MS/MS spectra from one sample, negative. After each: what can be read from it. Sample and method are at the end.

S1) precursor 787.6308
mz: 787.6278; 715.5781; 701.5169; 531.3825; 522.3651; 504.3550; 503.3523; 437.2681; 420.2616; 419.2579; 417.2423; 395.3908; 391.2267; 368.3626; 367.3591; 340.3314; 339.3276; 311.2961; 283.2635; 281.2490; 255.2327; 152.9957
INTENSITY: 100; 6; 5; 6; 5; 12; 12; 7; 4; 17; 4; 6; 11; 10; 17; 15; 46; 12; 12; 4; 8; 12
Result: [M-H]- of PA 42:0, C45H89O8P (rule-based lipid annotation). tR 852 s.
Assigned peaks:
- 152.9957 C3H6O5P-
- 255.2327 C16H31O2-
- 281.2490 C18H33O2-
- 283.2635 C18H35O2-
- 311.2961 C20H39O2-
- 339.3276 C22H43O2-
- 367.3591 C24H47O2-
- 395.3908 C26H51O2-
- 437.2681 C21H42O7P-
- 503.3523 C27H52O6P-
- 531.3825 C29H56O6P-
- 701.5169 C39H74O8P- (loss of C6H14)
- 715.5781 C45H80O4P- (loss of H8O4)
- 787.6278 C45H88O8P- (precursor)

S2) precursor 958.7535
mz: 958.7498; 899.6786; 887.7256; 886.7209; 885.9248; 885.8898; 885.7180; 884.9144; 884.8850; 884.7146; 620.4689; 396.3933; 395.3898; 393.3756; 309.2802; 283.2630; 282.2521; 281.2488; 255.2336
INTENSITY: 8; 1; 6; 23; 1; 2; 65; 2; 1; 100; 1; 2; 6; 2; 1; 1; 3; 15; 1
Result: [M+CH3COO]- of PC 44:1, C52H102NO8P. tR 852 s.
Assigned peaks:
- 281.2488 C18H33O2-
- 395.3898 C26H51O2-
- 958.7498 C54H105NO10P- (precursor)

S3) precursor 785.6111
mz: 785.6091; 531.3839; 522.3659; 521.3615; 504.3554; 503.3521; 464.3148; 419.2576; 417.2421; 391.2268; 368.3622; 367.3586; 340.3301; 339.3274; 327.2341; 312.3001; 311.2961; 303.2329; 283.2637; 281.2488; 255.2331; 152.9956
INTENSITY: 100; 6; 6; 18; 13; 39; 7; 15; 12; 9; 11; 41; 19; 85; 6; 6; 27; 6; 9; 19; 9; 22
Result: Lipid: PA 18:1_24:0 (C45H87O8P, [M-H]-). tR 850 s.
Assigned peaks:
- 152.9956 C3H6O5P-
- 255.2331 C16H31O2-
- 281.2488 C18H33O2-
- 283.2637 C18H35O2-
- 303.2329 C20H31O2-
- 311.2961 C20H39O2-
- 327.2341 C22H31O2-
- 339.3274 C22H43O2-
- 367.3586 C24H47O2-
- 503.3521 C27H52O6P-
- 521.3615 C27H54O7P-
- 531.3839 C29H56O6P-
- 785.6091 C45H86O8P- (precursor)

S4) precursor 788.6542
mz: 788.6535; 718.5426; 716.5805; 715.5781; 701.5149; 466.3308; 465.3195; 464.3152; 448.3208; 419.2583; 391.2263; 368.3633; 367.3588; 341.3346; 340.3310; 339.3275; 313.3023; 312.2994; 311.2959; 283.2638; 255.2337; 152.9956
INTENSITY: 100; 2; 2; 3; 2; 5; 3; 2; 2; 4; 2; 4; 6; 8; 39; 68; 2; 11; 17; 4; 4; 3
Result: [M-H]- of PE O-40:0, C45H92NO7P. tR 846 s.
Assigned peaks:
- 255.2337 C16H31O2-
- 283.2638 C18H35O2-
- 311.2959 C20H39O2-
- 339.3275 C22H43O2-
- 367.3588 C24H47O2-
- 466.3308 C23H49NO6P-
- 788.6535 C45H91NO7P- (precursor)

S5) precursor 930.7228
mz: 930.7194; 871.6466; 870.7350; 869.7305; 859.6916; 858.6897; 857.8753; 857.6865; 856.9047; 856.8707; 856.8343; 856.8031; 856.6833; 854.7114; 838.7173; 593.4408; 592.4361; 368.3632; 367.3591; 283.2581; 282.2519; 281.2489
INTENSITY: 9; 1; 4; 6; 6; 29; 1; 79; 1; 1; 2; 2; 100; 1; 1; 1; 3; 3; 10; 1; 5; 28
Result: Lipid: PC 18:1_24:0 (C50H98NO8P, [M+CH3COO]-). tR 840 s.
Assigned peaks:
- 281.2489 C18H33O2-
- 367.3591 C24H47O2-
- 930.7194 C52H101NO10P- (precursor)

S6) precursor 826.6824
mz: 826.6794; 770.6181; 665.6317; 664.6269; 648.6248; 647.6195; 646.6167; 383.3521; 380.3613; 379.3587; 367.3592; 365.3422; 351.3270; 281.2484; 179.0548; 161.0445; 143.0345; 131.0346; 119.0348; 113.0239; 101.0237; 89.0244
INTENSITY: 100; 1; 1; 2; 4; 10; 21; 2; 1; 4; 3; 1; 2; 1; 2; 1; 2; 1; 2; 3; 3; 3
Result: Composition C48H92NO9-; not identified further. tR 850 s.
Assigned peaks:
- 89.0244 C3H5O3-
- 101.0237 C4H5O3-
- 113.0239 C5H5O3-
- 119.0348 C4H7O4-
- 131.0346 C5H7O4-
- 143.0345 C6H7O4-
- 161.0445 C6H9O5-
- 179.0548 C6H11O6-
- 281.2484 C18H33O2-
- 351.3270 C23H43O2-
- 365.3422 C24H45O2-
- 367.3592 C24H47O2-
- 379.3587 C25H47O2-
- 383.3521 C24H47O3-
- 646.6167 C42H80NO3-
- 664.6269 C42H82NO4-
- 770.6181 C44H84NO9- (loss of C4H8)
- 826.6794 C48H92NO9- (precursor)

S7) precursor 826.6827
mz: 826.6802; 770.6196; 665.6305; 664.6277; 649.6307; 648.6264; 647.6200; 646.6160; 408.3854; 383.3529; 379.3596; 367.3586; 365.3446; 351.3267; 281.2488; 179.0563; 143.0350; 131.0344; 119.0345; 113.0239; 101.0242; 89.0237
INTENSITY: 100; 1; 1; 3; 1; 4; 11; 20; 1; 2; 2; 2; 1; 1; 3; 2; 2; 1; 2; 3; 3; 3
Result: Composition C48H92NO9-; not identified further. tR 848 s.
Assigned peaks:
- 89.0237 C3H5O3-
- 101.0242 C4H5O3-
- 113.0239 C5H5O3-
- 119.0345 C4H7O4-
- 143.0350 C6H7O4-
- 179.0563 C6H11O6-
- 281.2488 C18H33O2-
- 351.3267 C23H43O2-
- 367.3586 C24H47O2-
- 379.3596 C25H47O2-
- 383.3529 C24H47O3-
- 646.6160 C42H80NO3-
- 648.6264 C42H82NO3-
- 664.6277 C42H82NO4-
- 770.6196 C44H84NO9- (loss of C4H8)
- 826.6802 C48H92NO9- (precursor)

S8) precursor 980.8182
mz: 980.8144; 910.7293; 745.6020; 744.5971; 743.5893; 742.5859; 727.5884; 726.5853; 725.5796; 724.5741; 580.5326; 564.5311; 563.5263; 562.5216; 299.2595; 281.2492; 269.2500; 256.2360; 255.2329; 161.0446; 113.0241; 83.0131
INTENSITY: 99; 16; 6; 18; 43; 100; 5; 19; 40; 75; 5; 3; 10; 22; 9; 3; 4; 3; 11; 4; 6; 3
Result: No annotation. tR 855 s.

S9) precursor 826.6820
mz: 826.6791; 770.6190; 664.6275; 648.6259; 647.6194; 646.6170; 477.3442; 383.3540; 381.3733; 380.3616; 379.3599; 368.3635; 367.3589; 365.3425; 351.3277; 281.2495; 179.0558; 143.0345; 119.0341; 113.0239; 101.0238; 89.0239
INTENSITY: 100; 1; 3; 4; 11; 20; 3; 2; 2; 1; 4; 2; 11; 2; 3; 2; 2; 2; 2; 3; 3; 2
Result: Likely formula C48H93NO9 ([M-H]-, ion C48H92NO9-). tR 851 s.
Assigned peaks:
- 89.0239 C3H5O3-
- 101.0238 C4H5O3-
- 113.0239 C5H5O3-
- 119.0341 C4H7O4-
- 143.0345 C6H7O4-
- 179.0558 C6H11O6-
- 281.2495 C18H33O2-
- 351.3277 C23H43O2-
- 365.3425 C24H45O2-
- 367.3589 C24H47O2-
- 379.3599 C25H47O2-
- 381.3733 C25H49O2-
- 383.3540 C24H47O3-
- 477.3442 C25H49O8-
- 646.6170 C42H80NO3-
- 647.6194 C46H79O-
- 648.6259 C42H82NO3-
- 664.6275 C42H82NO4-
- 770.6190 C44H84NO9- (loss of C4H8)
- 826.6791 C48H92NO9- (precursor)

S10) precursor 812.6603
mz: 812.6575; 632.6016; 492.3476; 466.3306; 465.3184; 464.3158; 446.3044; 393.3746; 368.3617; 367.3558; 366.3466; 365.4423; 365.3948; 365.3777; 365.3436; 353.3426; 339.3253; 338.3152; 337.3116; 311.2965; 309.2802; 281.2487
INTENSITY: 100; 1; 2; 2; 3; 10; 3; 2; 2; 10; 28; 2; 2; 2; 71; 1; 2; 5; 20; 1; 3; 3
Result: Likely formula C47H92NO7P ([M-H]-, ion C47H91NO7P-). Likely class: Glycerophospholipids. tR 845 s.
Assigned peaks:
- 309.2802 C20H37O2-
- 337.3116 C22H41O2-
- 365.3436 C24H45O2-
- 367.3558 C24H47O2-
- 464.3158 C23H47NO6P-
- 812.6575 C47H91NO7P- (precursor)

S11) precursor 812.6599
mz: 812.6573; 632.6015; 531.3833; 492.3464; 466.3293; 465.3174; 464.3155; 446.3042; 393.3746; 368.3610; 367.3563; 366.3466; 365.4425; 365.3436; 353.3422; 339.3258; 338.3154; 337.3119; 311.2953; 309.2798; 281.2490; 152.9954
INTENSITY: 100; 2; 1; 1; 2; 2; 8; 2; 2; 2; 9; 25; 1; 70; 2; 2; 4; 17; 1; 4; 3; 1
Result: Likely formula C47H92NO7P ([M-H]-, ion C47H91NO7P-). Likely class: Glycerophospholipids. tR 847 s.
Assigned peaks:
- 281.2490 C18H33O2-
- 309.2798 C20H37O2-
- 337.3119 C22H41O2-
- 365.3436 C24H45O2-
- 367.3563 C24H47O2-
- 464.3155 C23H47NO6P-
- 812.6573 C47H91NO7P- (precursor)

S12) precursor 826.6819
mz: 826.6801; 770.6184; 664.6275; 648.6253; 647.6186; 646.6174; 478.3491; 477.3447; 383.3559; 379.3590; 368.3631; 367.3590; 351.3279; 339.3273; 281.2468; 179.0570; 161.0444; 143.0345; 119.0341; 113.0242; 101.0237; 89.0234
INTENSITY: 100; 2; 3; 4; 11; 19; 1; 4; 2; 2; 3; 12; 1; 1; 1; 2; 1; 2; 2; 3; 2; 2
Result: Likely formula C48H93NO9 ([M-H]-, ion C48H92NO9-). tR 856 s.
Assigned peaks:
- 89.0234 C3H5O3-
- 101.0237 C4H5O3-
- 113.0242 C5H5O3-
- 119.0341 C4H7O4-
- 143.0345 C6H7O4-
- 161.0444 C6H9O5-
- 179.0570 C6H11O6-
- 281.2468 C18H33O2-
- 339.3273 C22H43O2-
- 351.3279 C23H43O2-
- 367.3590 C24H47O2-
- 379.3590 C25H47O2-
- 477.3447 C25H49O8-
- 646.6174 C42H80NO3-
- 647.6186 C46H79O-
- 648.6253 C42H82NO3-
- 664.6275 C42H82NO4-
- 770.6184 C44H84NO9- (loss of C4H8)
- 826.6801 C48H92NO9- (precursor)

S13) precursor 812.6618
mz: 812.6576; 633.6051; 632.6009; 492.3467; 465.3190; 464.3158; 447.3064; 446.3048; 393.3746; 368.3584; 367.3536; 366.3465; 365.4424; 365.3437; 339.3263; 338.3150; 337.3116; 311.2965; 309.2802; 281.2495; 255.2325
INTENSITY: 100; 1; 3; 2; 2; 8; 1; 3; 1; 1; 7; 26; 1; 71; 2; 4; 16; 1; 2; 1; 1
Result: Likely formula C47H92NO7P ([M-H]-, ion C47H91NO7P-). Likely class: Glycerophospholipids. tR 841 s.
Assigned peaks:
- 337.3116 C22H41O2-
- 365.3437 C24H45O2-
- 464.3158 C23H47NO6P-
- 812.6576 C47H91NO7P- (precursor)

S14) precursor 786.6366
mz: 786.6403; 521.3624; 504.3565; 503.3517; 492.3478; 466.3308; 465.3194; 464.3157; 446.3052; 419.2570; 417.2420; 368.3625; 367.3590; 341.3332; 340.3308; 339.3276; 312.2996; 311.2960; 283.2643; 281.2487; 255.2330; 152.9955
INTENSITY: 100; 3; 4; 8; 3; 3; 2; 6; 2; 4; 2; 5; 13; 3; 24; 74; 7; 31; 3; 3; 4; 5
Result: Unassigned. tR 846 s.

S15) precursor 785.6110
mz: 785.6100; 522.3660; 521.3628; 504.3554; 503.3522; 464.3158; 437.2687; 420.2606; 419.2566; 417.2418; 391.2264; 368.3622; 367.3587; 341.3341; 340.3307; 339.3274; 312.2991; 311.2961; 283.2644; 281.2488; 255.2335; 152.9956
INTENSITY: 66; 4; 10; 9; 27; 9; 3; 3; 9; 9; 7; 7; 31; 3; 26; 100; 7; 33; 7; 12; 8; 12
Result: Fragments are those of a phosphatidic acid. Mass fits PA 18:1_24:0, C45H87O8P, as [M-H]-. tR 848 s.
Assigned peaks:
- 152.9956 C3H6O5P-
- 255.2335 C16H31O2-
- 281.2488 C18H33O2-
- 283.2644 C18H35O2-
- 311.2961 C20H39O2-
- 339.3274 C22H43O2-
- 367.3587 C24H47O2-
- 503.3522 C27H52O6P-
- 521.3628 C27H54O7P-
- 785.6100 C45H86O8P- (precursor)

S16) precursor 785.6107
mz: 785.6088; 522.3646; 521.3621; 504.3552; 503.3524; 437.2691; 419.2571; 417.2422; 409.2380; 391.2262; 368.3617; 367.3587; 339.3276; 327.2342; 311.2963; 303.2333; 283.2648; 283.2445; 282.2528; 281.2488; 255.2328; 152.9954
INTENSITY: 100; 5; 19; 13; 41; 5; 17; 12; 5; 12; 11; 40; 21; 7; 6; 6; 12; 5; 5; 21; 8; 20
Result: phosphatidic acid; PA 18:1_24:0; C45H87O8P; [M-H]-. tR 853 s.
Assigned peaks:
- 152.9954 C3H6O5P-
- 255.2328 C16H31O2-
- 281.2488 C18H33O2-
- 283.2445 C21H31-
- 283.2648 C18H35O2-
- 303.2333 C20H31O2-
- 311.2963 C20H39O2-
- 327.2342 C22H31O2-
- 339.3276 C22H43O2-
- 367.3587 C24H47O2-
- 437.2691 C21H42O7P-
- 503.3524 C27H52O6P-
- 521.3621 C27H54O7P-
- 785.6088 C45H86O8P- (precursor)

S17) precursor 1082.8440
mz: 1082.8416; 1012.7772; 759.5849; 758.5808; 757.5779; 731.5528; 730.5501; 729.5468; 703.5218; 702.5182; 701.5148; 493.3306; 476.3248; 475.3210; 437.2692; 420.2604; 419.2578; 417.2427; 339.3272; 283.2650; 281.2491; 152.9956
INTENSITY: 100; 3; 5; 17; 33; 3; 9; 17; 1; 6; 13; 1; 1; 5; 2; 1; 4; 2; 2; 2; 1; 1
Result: Unknown. tR 853 s.

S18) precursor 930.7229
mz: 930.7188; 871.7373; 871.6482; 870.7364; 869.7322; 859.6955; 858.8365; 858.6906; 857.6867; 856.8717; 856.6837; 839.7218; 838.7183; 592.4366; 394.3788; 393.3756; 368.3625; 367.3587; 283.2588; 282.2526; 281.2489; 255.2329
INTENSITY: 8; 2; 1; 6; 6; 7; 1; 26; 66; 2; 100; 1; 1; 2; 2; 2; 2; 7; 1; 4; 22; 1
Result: phosphatidylcholine; PC 18:1_24:0; C50H98NO8P; [M+CH3COO]-. tR 842 s.
Assigned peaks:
- 281.2489 C18H33O2-
- 367.3587 C24H47O2-
- 930.7188 C52H101NO10P- (precursor)

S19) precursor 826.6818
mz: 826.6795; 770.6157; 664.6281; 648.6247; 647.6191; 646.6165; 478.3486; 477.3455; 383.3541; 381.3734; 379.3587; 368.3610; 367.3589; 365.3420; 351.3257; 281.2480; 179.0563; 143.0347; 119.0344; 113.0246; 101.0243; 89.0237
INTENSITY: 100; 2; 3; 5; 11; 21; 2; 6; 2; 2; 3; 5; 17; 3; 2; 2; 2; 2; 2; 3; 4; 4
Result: Likely formula C48H93NO9 ([M-H]-, ion C48H92NO9-). tR 855 s.
Assigned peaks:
- 89.0237 C3H5O3-
- 101.0243 C4H5O3-
- 113.0246 C5H5O3-
- 119.0344 C4H7O4-
- 143.0347 C6H7O4-
- 179.0563 C6H11O6-
- 281.2480 C18H33O2-
- 351.3257 C23H43O2-
- 365.3420 C24H45O2-
- 367.3589 C24H47O2-
- 379.3587 C25H47O2-
- 381.3734 C25H49O2-
- 383.3541 C24H47O3-
- 477.3455 C25H49O8-
- 646.6165 C42H80NO3-
- 647.6191 C46H79O-
- 664.6281 C42H82NO4-
- 770.6157 C44H84NO9- (loss of C4H8)
- 826.6795 C48H92NO9- (precursor)

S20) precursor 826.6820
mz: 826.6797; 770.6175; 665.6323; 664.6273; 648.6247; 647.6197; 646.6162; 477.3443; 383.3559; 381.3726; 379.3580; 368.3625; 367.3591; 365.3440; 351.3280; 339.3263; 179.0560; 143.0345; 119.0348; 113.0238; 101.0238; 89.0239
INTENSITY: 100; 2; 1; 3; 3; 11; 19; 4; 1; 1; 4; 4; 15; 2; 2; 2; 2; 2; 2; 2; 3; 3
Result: Likely formula C48H93NO9 ([M-H]-, ion C48H92NO9-). tR 853 s.
Assigned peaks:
- 89.0239 C3H5O3-
- 101.0238 C4H5O3-
- 113.0238 C5H5O3-
- 119.0348 C4H7O4-
- 143.0345 C6H7O4-
- 179.0560 C6H11O6-
- 339.3263 C22H43O2-
- 351.3280 C23H43O2-
- 365.3440 C24H45O2-
- 367.3591 C24H47O2-
- 379.3580 C25H47O2-
- 381.3726 C25H49O2-
- 477.3443 C25H49O8-
- 646.6162 C42H80NO3-
- 647.6197 C46H79O-
- 664.6273 C42H82NO4-
- 770.6175 C44H84NO9- (loss of C4H8)
- 826.6797 C48H92NO9- (precursor)
